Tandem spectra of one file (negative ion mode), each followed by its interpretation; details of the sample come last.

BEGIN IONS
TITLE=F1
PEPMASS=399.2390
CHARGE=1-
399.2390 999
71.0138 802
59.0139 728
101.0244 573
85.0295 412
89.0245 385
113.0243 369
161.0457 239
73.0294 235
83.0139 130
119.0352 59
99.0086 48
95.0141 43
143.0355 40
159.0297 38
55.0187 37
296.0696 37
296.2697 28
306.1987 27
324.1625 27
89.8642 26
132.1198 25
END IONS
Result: Likely formula C21H36O7 ([M-H]-, ion C21H35O7-). Class: Prenol lipids. Estimated probability 0.97. Collision energy 27.5.
Annotated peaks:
  399.2390 precursor
  161.0457 C6H9O5-
  159.0297 C6H7O5-
  143.0355 C6H7O4-
  119.0352 C4H7O4-
  113.0243 C5H5O3-
  101.0244 C4H5O3-
  99.0086 C4H3O3-
  95.0141 C5H3O2-
  89.0245 C3H5O3-
  85.0295 C4H5O2-
  83.0139 C4H3O2-
  73.0294 C3H5O2-
  71.0138 C3H3O2-
  59.0139 C2H3O2-
  55.0187 C3H3O-

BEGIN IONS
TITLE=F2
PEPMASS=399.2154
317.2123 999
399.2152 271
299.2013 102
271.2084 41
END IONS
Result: No confident match or formula. Collision energy 27.5.

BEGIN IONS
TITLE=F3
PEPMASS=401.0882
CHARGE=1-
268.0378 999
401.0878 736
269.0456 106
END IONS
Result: Likely formula C20H18O9 ([M-H]-, ion C20H17O9-). Class: Flavonoids. Estimated probability 0.93. Collision energy 27.5.
Annotated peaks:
  401.0878 precursor
  269.0456 C15H9O5-
  268.0378 C15H8O5-•
Chance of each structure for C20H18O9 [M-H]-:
  O=c1c(-c2ccc(O)cc2)coc2c(O)c(OC3OCC(O)C(O)C3O)ccc12, p=30%
  O=c1cc(-c2ccc(O)cc2)oc2cc(OC3OC(CO)C(O)C3O)cc(O)c12, p=12%
  O=c1cc2oc(-c3ccc(O)cc3)c(OC3OCC(O)C(O)C3O)cc-2c(O)c1, p=10%
  O=c1c(OC2OCC(O)C(O)C2O)c(-c2ccccc2)oc2cc(O)cc(O)c12, p=4%
  something else, p=44%

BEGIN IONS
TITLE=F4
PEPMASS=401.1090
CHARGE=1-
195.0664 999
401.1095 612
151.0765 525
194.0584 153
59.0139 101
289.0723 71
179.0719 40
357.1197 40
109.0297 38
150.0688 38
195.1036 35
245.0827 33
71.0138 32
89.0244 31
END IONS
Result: Likely formula C17H22O11 ([M-H]-, ion C17H21O11-). Estimated probability 0.92. Collision energy 27.5.
Annotated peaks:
  401.1095 precursor
  357.1197 C16H21O9- (CO2 lost)
  289.0723 C15H13O6-
  195.0664 C10H11O4-
  194.0584 C10H10O4-•
  179.0719 C10H11O3-
  151.0765 C9H11O2-
  59.0139 C2H3O2-

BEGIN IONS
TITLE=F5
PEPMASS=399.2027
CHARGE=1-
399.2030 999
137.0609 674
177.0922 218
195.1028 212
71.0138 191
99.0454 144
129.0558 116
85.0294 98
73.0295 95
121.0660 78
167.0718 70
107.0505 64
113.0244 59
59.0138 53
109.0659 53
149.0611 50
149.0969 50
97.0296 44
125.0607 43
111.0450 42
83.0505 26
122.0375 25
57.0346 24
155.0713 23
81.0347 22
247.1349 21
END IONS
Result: Likely formula C20H32O8 ([M-H]-, ion C20H31O8-). Estimated probability 0.97. Collision energy 27.5.
Annotated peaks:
  399.2030 precursor
  195.1028 C11H15O3-
  177.0922 C11H13O2-
  167.0718 C9H11O3-
  149.0969 C10H13O-
  149.0611 C9H9O2-
  137.0609 C8H9O2-
  129.0558 C6H9O3-
  125.0607 C7H9O2-
  121.0660 C8H9O-
  113.0244 C5H5O3-
  111.0450 C6H7O2-
  109.0659 C7H9O-
  107.0505 C7H7O-
  99.0454 C5H7O2-
  97.0296 C5H5O2-
  85.0294 C4H5O2-
  73.0295 C3H5O2-
  71.0138 C3H3O2-
  59.0138 C2H3O2-

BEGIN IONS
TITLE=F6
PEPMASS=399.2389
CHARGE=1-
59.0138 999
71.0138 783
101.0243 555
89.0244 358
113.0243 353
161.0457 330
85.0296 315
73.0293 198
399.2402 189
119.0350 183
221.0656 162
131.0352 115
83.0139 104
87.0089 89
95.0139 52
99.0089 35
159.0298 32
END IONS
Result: Likely formula C21H36O7 ([M-H]-, ion C21H35O7-). Class: Prenol lipids. Estimated probability 0.97. Collision energy 27.5.
Annotated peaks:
  399.2402 precursor
  161.0457 C6H9O5-
  131.0352 C5H7O4-
  119.0350 C4H7O4-
  113.0243 C5H5O3-
  101.0243 C4H5O3-
  95.0139 C5H3O2-
  89.0244 C3H5O3-
  87.0089 C3H3O3-
  85.0296 C4H5O2-
  83.0139 C4H3O2-
  73.0293 C3H5O2-
  71.0138 C3H3O2-
  59.0138 C2H3O2-

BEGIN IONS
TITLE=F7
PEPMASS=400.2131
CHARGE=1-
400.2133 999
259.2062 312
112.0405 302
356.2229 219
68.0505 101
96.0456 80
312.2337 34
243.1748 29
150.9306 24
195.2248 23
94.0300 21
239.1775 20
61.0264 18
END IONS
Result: Likely formula C23H31NO5 ([M-H]-, ion C23H30NO5-). Estimated probability 0.99. Collision energy 27.5.
Annotated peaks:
  400.2133 precursor
  356.2229 C22H30NO3- (CO2 lost)
  312.2337 C21H30NO- (C2O4 lost)
  259.2062 C18H27O-
  243.1748 C17H23O-
  112.0405 C5H6NO2-
  96.0456 C5H6NO-
  94.0300 C5H4NO-
  68.0505 C4H6N-
Chance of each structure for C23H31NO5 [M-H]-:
  CC=CC1C(C)=CC2CC(C)CCC2C1(C)C(O)=C1C(=O)NC(CC(=O)O)C1=O (in silico), p=18%
  CC=CC1C(C)=CC2CC(C)CCC2C1(C)C(O)=C1C(=O)C(C(=O)O)N(C)C1=O (in silico), p=3%
  something else, p=79%

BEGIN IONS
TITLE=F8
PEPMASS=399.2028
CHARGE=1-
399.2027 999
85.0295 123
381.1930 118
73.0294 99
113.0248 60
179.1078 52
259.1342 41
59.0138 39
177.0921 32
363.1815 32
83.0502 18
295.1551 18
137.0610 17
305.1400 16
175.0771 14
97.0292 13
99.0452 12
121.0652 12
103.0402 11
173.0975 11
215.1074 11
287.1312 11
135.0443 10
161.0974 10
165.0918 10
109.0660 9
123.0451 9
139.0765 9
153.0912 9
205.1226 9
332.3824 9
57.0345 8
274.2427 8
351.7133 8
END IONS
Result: Likely formula C20H32O8 ([M-H]-, ion C20H31O8-). Estimated probability 0.97. Collision energy 27.5.
Annotated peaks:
  399.2027 precursor
  381.1930 C20H29O7- (H2O lost)
  363.1815 C20H27O6- (2 H2O lost)
  305.1400 C17H21O5- (C3H10O3 lost)
  295.1551 C16H23O5-
  215.1074 C14H15O2-
  179.1078 C11H15O2-
  177.0921 C11H13O2-
  175.0771 C11H11O2-
  173.0975 C12H13O-
  165.0918 C10H13O2-
  161.0974 C11H13O-
  139.0765 C8H11O2-
  137.0610 C8H9O2-
  123.0451 C7H7O2-
  121.0652 C8H9O-
  113.0248 C5H5O3-
  109.0660 C7H9O-
  103.0402 C4H7O3-
  99.0452 C5H7O2-
  97.0292 C5H5O2-
  85.0295 C4H5O2-
  83.0502 C5H7O-
  73.0294 C3H5O2-
  59.0138 C2H3O2-
  57.0345 C3H5O-

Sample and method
Study organism: Taxus wallichiana var. chinensis
Instrument: Q Exactive
Project: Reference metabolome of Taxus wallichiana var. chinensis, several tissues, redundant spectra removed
